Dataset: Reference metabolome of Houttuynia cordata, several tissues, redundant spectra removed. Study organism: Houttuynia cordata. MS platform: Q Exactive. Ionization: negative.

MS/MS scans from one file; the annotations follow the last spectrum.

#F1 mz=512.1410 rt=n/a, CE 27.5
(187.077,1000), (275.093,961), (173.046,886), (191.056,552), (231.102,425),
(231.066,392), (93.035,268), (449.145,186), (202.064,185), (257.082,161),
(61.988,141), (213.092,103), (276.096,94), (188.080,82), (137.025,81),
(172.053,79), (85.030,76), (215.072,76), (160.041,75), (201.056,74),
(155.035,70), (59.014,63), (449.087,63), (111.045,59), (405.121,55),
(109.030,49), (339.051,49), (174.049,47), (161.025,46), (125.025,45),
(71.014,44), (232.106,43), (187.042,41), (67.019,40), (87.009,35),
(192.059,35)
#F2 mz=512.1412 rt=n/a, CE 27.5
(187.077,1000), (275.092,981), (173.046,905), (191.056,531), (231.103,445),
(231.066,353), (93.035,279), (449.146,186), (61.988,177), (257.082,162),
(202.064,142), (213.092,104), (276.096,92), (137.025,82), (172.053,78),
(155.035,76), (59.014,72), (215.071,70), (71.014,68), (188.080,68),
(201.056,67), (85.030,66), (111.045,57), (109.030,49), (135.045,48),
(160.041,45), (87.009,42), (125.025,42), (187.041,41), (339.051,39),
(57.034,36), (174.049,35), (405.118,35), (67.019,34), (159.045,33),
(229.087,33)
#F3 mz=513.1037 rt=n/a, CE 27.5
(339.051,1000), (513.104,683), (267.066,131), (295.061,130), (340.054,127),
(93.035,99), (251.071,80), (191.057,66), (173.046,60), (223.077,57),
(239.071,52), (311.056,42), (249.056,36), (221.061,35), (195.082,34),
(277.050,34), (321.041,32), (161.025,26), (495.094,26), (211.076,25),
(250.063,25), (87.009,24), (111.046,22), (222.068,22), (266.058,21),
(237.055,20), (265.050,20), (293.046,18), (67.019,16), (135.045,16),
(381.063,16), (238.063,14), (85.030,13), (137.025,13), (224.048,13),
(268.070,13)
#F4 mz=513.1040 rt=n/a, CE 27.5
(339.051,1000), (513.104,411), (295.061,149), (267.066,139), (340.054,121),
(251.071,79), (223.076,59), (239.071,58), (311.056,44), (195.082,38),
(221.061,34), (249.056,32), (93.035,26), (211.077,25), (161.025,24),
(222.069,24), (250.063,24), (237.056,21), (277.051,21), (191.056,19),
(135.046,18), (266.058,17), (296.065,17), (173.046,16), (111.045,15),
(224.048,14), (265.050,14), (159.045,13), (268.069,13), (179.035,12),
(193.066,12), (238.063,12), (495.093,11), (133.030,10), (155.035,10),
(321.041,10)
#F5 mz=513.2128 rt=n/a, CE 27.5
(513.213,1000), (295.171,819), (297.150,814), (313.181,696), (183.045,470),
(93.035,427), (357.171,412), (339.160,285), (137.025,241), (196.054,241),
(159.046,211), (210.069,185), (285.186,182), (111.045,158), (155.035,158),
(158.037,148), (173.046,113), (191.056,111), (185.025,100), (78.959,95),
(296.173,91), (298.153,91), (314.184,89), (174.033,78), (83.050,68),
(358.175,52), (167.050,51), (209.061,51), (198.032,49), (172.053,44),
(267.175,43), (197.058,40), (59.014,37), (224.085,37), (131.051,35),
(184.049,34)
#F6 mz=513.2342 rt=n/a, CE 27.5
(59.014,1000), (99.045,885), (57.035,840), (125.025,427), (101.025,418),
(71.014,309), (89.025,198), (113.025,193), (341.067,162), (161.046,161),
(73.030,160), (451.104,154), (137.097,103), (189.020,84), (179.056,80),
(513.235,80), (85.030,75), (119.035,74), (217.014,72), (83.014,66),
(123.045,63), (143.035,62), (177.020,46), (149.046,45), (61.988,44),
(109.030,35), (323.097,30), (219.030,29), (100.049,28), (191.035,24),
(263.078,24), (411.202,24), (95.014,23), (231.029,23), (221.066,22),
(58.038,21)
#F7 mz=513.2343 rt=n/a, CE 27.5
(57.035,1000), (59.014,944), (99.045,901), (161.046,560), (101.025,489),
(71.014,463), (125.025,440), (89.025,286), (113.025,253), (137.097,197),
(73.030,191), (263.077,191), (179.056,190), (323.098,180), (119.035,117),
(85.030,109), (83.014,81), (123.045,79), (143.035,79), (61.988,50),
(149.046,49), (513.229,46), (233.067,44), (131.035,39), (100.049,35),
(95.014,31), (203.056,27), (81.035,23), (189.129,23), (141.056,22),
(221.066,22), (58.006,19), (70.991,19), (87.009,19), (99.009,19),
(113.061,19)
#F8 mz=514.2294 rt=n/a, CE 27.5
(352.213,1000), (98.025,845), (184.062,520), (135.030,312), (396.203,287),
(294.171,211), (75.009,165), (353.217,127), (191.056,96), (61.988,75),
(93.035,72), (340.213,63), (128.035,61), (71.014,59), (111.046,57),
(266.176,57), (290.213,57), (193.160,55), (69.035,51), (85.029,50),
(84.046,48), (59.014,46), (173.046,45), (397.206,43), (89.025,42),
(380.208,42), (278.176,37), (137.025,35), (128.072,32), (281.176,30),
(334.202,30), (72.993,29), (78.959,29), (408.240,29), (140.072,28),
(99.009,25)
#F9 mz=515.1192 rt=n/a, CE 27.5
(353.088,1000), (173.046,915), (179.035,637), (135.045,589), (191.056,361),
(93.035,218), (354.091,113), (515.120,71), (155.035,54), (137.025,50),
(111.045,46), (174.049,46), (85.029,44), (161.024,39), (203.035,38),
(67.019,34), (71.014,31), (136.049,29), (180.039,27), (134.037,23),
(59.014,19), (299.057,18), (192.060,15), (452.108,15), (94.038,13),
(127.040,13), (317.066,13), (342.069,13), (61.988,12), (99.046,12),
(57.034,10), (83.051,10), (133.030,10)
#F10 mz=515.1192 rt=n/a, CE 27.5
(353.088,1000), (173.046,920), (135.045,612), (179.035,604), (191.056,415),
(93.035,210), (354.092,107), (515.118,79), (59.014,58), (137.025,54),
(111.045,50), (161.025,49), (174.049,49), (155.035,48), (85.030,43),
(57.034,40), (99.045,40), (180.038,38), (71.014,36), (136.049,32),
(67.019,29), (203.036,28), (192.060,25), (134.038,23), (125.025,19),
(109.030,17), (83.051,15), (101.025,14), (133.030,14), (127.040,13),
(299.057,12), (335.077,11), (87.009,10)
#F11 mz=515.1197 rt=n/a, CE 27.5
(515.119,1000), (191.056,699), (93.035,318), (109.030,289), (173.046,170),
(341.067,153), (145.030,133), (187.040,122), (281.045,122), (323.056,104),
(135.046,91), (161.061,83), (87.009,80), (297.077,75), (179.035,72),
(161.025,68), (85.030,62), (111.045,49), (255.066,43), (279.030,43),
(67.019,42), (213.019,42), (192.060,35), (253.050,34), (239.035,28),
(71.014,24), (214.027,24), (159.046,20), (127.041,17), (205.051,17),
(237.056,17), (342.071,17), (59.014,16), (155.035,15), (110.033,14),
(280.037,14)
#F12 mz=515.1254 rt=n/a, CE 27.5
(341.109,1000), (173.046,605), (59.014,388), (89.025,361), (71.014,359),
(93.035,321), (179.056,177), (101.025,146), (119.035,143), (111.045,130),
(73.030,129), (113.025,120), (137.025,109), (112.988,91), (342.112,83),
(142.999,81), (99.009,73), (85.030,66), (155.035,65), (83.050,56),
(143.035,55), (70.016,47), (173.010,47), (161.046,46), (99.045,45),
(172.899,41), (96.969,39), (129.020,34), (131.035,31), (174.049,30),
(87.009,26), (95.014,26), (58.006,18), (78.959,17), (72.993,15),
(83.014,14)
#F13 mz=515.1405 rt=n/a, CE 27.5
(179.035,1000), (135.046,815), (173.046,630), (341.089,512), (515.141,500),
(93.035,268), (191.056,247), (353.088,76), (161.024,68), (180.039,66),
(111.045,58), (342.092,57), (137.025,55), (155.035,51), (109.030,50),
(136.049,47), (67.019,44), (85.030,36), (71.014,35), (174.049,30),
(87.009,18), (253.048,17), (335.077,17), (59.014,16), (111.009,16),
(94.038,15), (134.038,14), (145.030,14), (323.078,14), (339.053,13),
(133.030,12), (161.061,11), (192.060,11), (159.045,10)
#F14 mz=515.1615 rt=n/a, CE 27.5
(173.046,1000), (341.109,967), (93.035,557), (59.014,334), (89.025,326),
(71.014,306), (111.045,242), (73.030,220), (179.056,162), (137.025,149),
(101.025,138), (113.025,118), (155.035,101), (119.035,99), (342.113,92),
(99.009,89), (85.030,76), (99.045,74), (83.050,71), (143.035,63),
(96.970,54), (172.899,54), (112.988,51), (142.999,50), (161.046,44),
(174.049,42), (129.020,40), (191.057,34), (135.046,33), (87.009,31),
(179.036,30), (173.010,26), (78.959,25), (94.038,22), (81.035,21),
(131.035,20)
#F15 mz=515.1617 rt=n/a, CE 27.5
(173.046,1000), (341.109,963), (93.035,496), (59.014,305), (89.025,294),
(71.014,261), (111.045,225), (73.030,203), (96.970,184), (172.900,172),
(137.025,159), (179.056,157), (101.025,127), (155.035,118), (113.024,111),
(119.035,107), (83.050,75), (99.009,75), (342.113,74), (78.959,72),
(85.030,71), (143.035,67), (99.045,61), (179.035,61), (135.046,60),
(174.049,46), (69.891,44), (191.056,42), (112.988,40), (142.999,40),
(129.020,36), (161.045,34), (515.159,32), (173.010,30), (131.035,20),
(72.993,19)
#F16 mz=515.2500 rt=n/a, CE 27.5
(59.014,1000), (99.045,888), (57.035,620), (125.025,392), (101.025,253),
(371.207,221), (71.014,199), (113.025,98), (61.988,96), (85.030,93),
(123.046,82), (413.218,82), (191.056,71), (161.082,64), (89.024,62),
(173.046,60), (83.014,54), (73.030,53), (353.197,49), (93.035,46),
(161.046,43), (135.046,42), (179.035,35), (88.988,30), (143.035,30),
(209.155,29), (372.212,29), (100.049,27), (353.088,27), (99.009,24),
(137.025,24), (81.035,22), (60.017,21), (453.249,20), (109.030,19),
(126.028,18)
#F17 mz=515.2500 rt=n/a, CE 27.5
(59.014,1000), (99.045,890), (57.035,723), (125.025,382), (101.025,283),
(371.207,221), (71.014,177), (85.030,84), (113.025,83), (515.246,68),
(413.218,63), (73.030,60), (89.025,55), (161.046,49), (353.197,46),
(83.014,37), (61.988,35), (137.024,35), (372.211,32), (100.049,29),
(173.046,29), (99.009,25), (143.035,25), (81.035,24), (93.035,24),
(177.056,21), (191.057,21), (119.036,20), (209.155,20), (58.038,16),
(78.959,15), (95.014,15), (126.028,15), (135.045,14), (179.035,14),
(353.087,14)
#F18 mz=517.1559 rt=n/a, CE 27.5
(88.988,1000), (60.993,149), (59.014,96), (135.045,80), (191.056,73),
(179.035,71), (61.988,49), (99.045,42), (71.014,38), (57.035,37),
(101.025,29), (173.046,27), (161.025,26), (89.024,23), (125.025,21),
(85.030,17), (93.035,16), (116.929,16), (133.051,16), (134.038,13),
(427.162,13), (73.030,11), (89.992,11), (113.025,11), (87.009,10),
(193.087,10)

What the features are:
F1 (512.1410): The ion is best explained as C22H26NO13-.
Peak formulas, by exact mass: 405.121 C20H21O9-; 275.093 C15H15O5-; 257.082 C15H13O4-; 231.102 C14H15O3-; 231.066 C13H11O4-; 215.072 C13H11O3-; 213.092 C14H13O2-; 202.064 C12H10O3-•; 201.056 C12H9O3-; 191.056 C7H11O6-; 187.077 C12H11O2-; 173.046 C7H9O5-; 161.025 C9H5O3-; 160.041 C9H6NO2-; 155.035 C7H7O4-; 137.025 C7H5O3-; 125.025 C6H5O3-; 111.045 C6H7O2-; 109.030 C6H5O2-; 93.035 C6H5O-; 85.030 C4H5O2-; 71.014 C3H3O2-; 67.019 C4H3O-; 59.014 C2H3O2-
F2 (512.1412): Precursor ion composition C22H26NO13-; no structure assigned.
Peak formulas, by exact mass: 275.092 C15H15O5-; 257.082 C15H13O4-; 231.103 C14H15O3-; 231.066 C13H11O4-; 215.071 C13H11O3-; 213.092 C14H13O2-; 202.064 C12H10O3-•; 201.056 C12H9O3-; 191.056 C7H11O6-; 187.077 C12H11O2-; 187.041 C11H7O3-; 173.046 C7H9O5-; 160.041 C9H6NO2-; 155.035 C7H7O4-; 137.025 C7H5O3-; 135.045 C8H7O2-; 125.025 C6H5O3-; 111.045 C6H7O2-; 109.030 C6H5O2-; 93.035 C6H5O-; 87.009 C3H3O3-; 85.030 C4H5O2-; 71.014 C3H3O2-; 59.014 C2H3O2-
F3 (513.1037): C25H21O12-; most likely C25H22O12 as [M-H]-. No structure assigned.
Peak formulas, by exact mass: 513.104 precursor; 339.051 C18H11O7-; 311.056 C17H11O6-; 295.061 C17H11O5-; 267.066 C16H11O4-; 251.071 C16H11O3-; 239.071 C15H11O3-; 223.077 C15H11O2-; 191.057 C7H11O6-; 173.046 C7H9O5-; 93.035 C6H5O-
F4 (513.1040): C25H21O12-; most likely C25H22O12 as [M-H]-. No structure assigned.
Peak formulas, by exact mass: 513.104 precursor; 339.051 C18H11O7-; 311.056 C17H11O6-; 295.061 C17H11O5-; 267.066 C16H11O4-; 251.071 C16H11O3-; 239.071 C15H11O3-; 223.076 C15H11O2-
F5 (513.2128): Level 4: C28H33O9-.
Peak formulas, by exact mass: 513.213 precursor; 357.171 C21H25O5-; 339.160 C21H23O4-; 313.181 C20H25O3-; 297.150 C19H21O3-; 295.171 C20H23O2-; 285.186 C19H25O2-; 267.175 C19H23O-; 210.069 C14H10O2-•; 209.061 C14H9O2-; 196.054 C13H8O2-•; 191.056 C7H11O6-; 183.045 C12H7O2-; 173.046 C7H9O5-; 167.050 C12H7O-; 159.046 C10H7O2-; 158.037 C10H6O2-•; 155.035 C7H7O4-; 137.025 C7H5O3-; 131.051 C9H7O-; 111.045 C6H7O2-; 93.035 C6H5O-; 83.050 C5H7O-; 59.014 C2H3O2-
F6 (513.2342): C25H37O11-; most likely C25H38O11 as [M-H]-. No structure assigned.
Possible structures for C25H38O11 [M-H]- (probability): CC1=CC(=O)CC(C)(C)C1C=CC(C)OC1OC(COC(=O)CC(C)(O)CC(=O)O)C(O)C(O)C1O (in silico), p=6%; CC1=CC(=O)CC(C)(C)C1C=CC(C)OC1OC(CO)C(O)C(OC(=O)CC(C)(O)CC(=O)O)C1O (in silico), p=5%; other, p=89%
Peak formulas, by exact mass: 513.235 precursor; 179.056 C6H11O6-; 177.020 C9H5O4-; 161.046 C6H9O5-; 149.046 C5H9O5-; 143.035 C6H7O4-; 137.097 C9H13O-; 125.025 C6H5O3-; 123.045 C7H7O2-; 119.035 C4H7O4-; 113.025 C5H5O3-; 101.025 C4H5O3-; 99.045 C5H7O2-; 89.025 C3H5O3-; 85.030 C4H5O2-; 83.014 C4H3O2-; 73.030 C3H5O2-; 71.014 C3H3O2-; 59.014 C2H3O2-; 57.035 C3H5O-
F7 (513.2343): C25H37O11-; most likely C25H38O11 as [M-H]-. No structure assigned.
Possible structures for C25H38O11 [M-H]- (probability): CC1=CC(=O)CC(C)(C)C1C=CC(C)OC1OC(COC(=O)CC(C)(O)CC(=O)O)C(O)C(O)C1O (in silico), p=6%; CC1=CC(=O)CC(C)(C)C1C=CC(C)OC1OC(CO)C(O)C(OC(=O)CC(C)(O)CC(=O)O)C1O (in silico), p=5%; other, p=89%
Peak formulas, by exact mass: 513.229 precursor; 323.098 C12H19O10-; 263.077 C10H15O8-; 233.067 C9H13O7-; 179.056 C6H11O6-; 161.046 C6H9O5-; 149.046 C5H9O5-; 143.035 C6H7O4-; 137.097 C9H13O-; 125.025 C6H5O3-; 123.045 C7H7O2-; 119.035 C4H7O4-; 113.025 C5H5O3-; 101.025 C4H5O3-; 99.045 C5H7O2-; 89.025 C3H5O3-; 85.030 C4H5O2-; 83.014 C4H3O2-; 73.030 C3H5O2-; 71.014 C3H3O2-; 59.014 C2H3O2-; 57.035 C3H5O-
F8 (514.2294): Tentative composition C24H36NO11-.
Peak formulas, by exact mass: 396.203 C20H30NO7-; 380.208 C20H30NO6-; 352.213 C19H30NO5-; 340.213 C18H30NO5-; 294.171 C16H24NO4-; 290.213 C18H28NO2-; 266.176 C15H24NO3-; 193.160 C13H21O-; 191.056 C7H11O6-; 184.062 C8H10NO4-; 173.046 C7H9O5-; 135.030 C4H7O5-; 128.035 C5H6NO3-; 111.046 C6H7O2-; 98.025 C4H4NO2-; 93.035 C6H5O-; 89.025 C3H5O3-; 85.029 C4H5O2-; 84.046 C4H6NO-; 75.009 C2H3O3-; 71.014 C3H3O2-; 69.035 C4H5O-; 59.014 C2H3O2-
F9 (515.1192): [M-H]-, C25H24O12, c1cc(C=CC(=O)OC2C(O)CC(O)(C(=O)O)CC2OC(=O)C=Cc2ccc(O)c(O)c2)cc(O)c1O, 3,4-di-O-caffeoylquinic acid [level 2]. Belongs to Organic oxygen compounds > Organooxygen compounds.
Peak formulas, by exact mass: 515.120 precursor; 353.088 C16H17O9-; 317.066 C16H13O7-; 299.057 C16H11O6-; 203.035 C11H7O4-; 191.056 C7H11O6- quinate; 179.035 C9H7O4- caffeate; 173.046 C7H9O5-; 161.024 C9H5O3- from *C(=O)C=Cc1ccc(O)c(O)c1; 155.035 C7H7O4-; 137.025 C7H5O3-; 135.045 C8H7O2- from *C=Cc1ccc(O)c(O)c1; 133.030 C8H5O2- from *C=Cc1ccc(O)c(O)c1; 127.040 C6H7O3-; 111.045 C6H7O2-; 93.035 C6H5O-; 85.029 C4H5O2-; 83.051 C5H7O-; 71.014 C3H3O2-; 67.019 C4H3O-; 59.014 C2H3O2- acetate or sugar cross-ring ion; 57.034 C3H5O-
F10 (515.1192): Putatively 3,4-di-O-caffeoylquinic acid (C25H24O12, [M-H]-): O=C(C=Cc1ccc(O)c(O)c1)OC1CC(O)(C(=O)O)CC(O)C1OC(=O)C=Cc1ccc(O)c(O)c1. Belongs to Organooxygen compounds.
Peak formulas, by exact mass: 515.118 precursor; 353.088 C16H17O9-; 335.077 C16H15O8-; 299.057 C16H11O6-; 203.036 C11H7O4-; 191.056 C7H11O6- quinate; 179.035 C9H7O4- caffeate; 173.046 C7H9O5-; 161.025 C9H5O3- from *C(=O)C=Cc1ccc(O)c(O)c1; 155.035 C7H7O4-; 137.025 C7H5O3-; 135.045 C8H7O2- from *C=Cc1ccc(O)c(O)c1; 133.030 C8H5O2- from *C=Cc1ccc(O)c(O)c1; 127.040 C6H7O3-; 111.045 C6H7O2-; 109.030 C6H5O2- from *c1ccc(O)c(O)c1; 93.035 C6H5O-; 87.009 C3H3O3-; 85.030 C4H5O2-; 83.051 C5H7O-; 71.014 C3H3O2-; 67.019 C4H3O-; 59.014 C2H3O2- acetate or sugar cross-ring ion; 57.034 C3H5O-
F11 (515.1197): Ion formula C25H23O12-; adduct and structure open.
Peak formulas, by exact mass: 515.119 precursor; 341.067 C18H13O7-; 323.056 C18H11O6-; 297.077 C17H13O5-; 281.045 C16H9O5-; 255.066 C15H11O4-; 253.050 C15H9O4-; 191.056 C7H11O6-; 187.040 C11H7O3-; 179.035 C9H7O4-; 173.046 C7H9O5-; 161.061 C10H9O2-; 161.025 C9H5O3-; 145.030 C9H5O2-; 135.046 C8H7O2-; 111.045 C6H7O2-; 109.030 C6H5O2-; 93.035 C6H5O-; 87.009 C3H3O3-; 85.030 C4H5O2-; 67.019 C4H3O-
F12 (515.1254): Ion formula C18H27O17-; adduct and structure open.
Peak formulas, by exact mass: 341.109 C12H21O11-; 179.056 C6H11O6-; 173.046 C7H9O5-; 173.010 C6H5O6-; 161.046 C6H9O5-; 155.035 C7H7O4-; 143.035 C6H7O4-; 142.999 C5H3O5-; 137.025 C7H5O3-; 119.035 C4H7O4-; 113.025 C5H5O3-; 112.988 C4HO4-; 111.045 C6H7O2-; 101.025 C4H5O3-; 99.045 C5H7O2-; 99.009 C4H3O3-; 93.035 C6H5O-; 89.025 C3H5O3-; 85.030 C4H5O2-; 83.050 C5H7O-; 73.030 C3H5O2-; 71.014 C3H3O2-; 59.014 C2H3O2-
F13 (515.1405): Ion formula C22H27O14-; adduct and structure open.
Peak formulas, by exact mass: 515.141 precursor; 353.088 C16H17O9-; 341.089 C15H17O9-; 191.056 C7H11O6-; 179.035 C9H7O4-; 173.046 C7H9O5-; 161.024 C9H5O3-; 155.035 C7H7O4-; 137.025 C7H5O3-; 135.046 C8H7O2-; 111.045 C6H7O2-; 109.030 C6H5O2-; 93.035 C6H5O-; 67.019 C4H3O-
F14 (515.1615): Ion formula C19H31O16-; adduct and structure open.
Peak formulas, by exact mass: 341.109 C12H21O11-; 179.056 C6H11O6-; 173.046 C7H9O5-; 161.046 C6H9O5-; 155.035 C7H7O4-; 143.035 C6H7O4-; 142.999 C5H3O5-; 137.025 C7H5O3-; 129.020 C5H5O4-; 119.035 C4H7O4-; 113.025 C5H5O3-; 112.988 C4HO4-; 111.045 C6H7O2-; 101.025 C4H5O3-; 99.045 C5H7O2-; 99.009 C4H3O3-; 93.035 C6H5O-; 89.025 C3H5O3-; 85.030 C4H5O2-; 83.050 C5H7O-; 73.030 C3H5O2-; 71.014 C3H3O2-; 59.014 C2H3O2-
F15 (515.1617): Ion formula C19H31O16-; adduct and structure open.
Peak formulas, by exact mass: 515.159 precursor; 341.109 C12H21O11-; 191.056 C7H11O6-; 179.056 C6H11O6-; 179.035 C9H7O4-; 173.046 C7H9O5-; 155.035 C7H7O4-; 143.035 C6H7O4-; 142.999 C5H3O5-; 137.025 C7H5O3-; 135.046 C8H7O2-; 119.035 C4H7O4-; 113.024 C5H5O3-; 112.988 C4HO4-; 111.045 C6H7O2-; 101.025 C4H5O3-; 99.045 C5H7O2-; 99.009 C4H3O3-; 93.035 C6H5O-; 89.025 C3H5O3-; 85.030 C4H5O2-; 83.050 C5H7O-; 73.030 C3H5O2-; 71.014 C3H3O2-; 59.014 C2H3O2-
F16 (515.2500): C25H39O11-; most likely C25H40O11 as [M-H]-. No structure assigned. Likely class: Saccharolipids.
Peak formulas, by exact mass: 413.218 C21H33O8-; 371.207 C19H31O7-; 353.197 C19H29O6-; 191.056 C7H11O6-; 173.046 C7H9O5-; 161.082 C7H13O4-; 161.046 C6H9O5-; 135.046 C8H7O2-; 125.025 C6H5O3-; 123.046 C7H7O2-; 113.025 C5H5O3-; 101.025 C4H5O3-; 99.045 C5H7O2-; 93.035 C6H5O-; 89.024 C3H5O3-; 85.030 C4H5O2-; 83.014 C4H3O2-; 73.030 C3H5O2-; 71.014 C3H3O2-; 59.014 C2H3O2-; 57.035 C3H5O-
F17 (515.2500): C25H39O11-; most likely C25H40O11 as [M-H]-. No structure assigned. Likely class: Saccharolipids.
Peak formulas, by exact mass: 515.246 precursor; 413.218 C21H33O8-; 371.207 C19H31O7-; 353.197 C19H29O6-; 161.046 C6H9O5-; 125.025 C6H5O3-; 113.025 C5H5O3-; 101.025 C4H5O3-; 99.045 C5H7O2-; 89.025 C3H5O3-; 85.030 C4H5O2-; 73.030 C3H5O2-; 71.014 C3H3O2-; 59.014 C2H3O2-; 57.035 C3H5O-
F18 (517.1559): C22H29O14-; most likely C22H30O14 as [M-H]-. No structure assigned.
Peak formulas, by exact mass: 191.056 C7H11O6-; 179.035 C9H7O4-; 135.045 C8H7O2-; 99.045 C5H7O2-; 88.988 C2HO4-; 60.993 CHO3-; 59.014 C2H3O2-
